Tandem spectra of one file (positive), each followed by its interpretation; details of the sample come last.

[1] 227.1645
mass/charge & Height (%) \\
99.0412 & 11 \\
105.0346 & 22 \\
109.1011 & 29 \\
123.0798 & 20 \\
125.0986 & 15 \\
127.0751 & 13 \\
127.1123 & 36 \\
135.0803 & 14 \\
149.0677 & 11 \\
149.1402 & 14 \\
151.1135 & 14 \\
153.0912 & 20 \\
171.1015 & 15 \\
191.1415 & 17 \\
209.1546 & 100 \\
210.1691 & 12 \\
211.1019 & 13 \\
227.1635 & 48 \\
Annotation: The ion is C13H23O3+. Confidence 0.98. tR 3.1 min.
Peaks: 227.1635 precursor | 209.1546 C13H21O2+ | 191.1415 C13H19O+ | 171.1015 C9H15O3+ | 153.0912 C9H13O2+ | 127.1123 C8H15O+ | 127.0751 C7H11O2+ | 123.0798 C8H11O+ | 109.1011 C8H13+ | 105.0346 C7H5O+

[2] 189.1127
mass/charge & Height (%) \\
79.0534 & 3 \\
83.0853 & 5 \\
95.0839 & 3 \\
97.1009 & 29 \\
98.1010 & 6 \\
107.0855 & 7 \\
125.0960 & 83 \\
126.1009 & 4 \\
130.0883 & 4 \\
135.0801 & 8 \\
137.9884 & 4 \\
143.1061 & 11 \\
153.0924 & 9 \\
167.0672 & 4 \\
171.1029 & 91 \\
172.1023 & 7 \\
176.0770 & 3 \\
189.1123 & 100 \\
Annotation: Putatively Azelaic acid (C9H16O4, [M+H]+): O=C(O)CCCCCCCC(=O)O Shorthand FA 9:1;O2. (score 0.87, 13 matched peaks). tR 3.2 min.
Peaks: 189.1123 precursor | 171.1029 C9H15O3+ | 153.0924 C9H13O2+ | 143.1061 C8H15O2+ | 135.0801 C9H11O+ | 125.0960 C8H13O+ | 107.0855 C8H11+ | 97.1009 C7H13+ | 83.0853 C6H11+

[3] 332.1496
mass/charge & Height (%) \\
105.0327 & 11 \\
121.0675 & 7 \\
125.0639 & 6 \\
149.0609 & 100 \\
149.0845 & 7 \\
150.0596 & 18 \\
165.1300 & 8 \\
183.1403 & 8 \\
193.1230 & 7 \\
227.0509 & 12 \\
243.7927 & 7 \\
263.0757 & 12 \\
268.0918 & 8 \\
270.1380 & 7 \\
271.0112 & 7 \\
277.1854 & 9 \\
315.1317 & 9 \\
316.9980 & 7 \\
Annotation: The ion is C18H22NO5+. Confidence 0.91. tR 3.3 min.
Peaks: 193.1230 C12H17O2+ | 149.0609 C9H9O2+ | 105.0327 C7H5O+

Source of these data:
Sample origin: Homo sapiens
Mass spectrometer: maXis (Bruker Daltonics maXis series)
Study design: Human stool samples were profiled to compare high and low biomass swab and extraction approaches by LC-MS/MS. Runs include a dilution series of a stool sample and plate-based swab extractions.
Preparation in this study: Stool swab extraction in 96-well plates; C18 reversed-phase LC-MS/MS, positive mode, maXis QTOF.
Material: human stool
Study: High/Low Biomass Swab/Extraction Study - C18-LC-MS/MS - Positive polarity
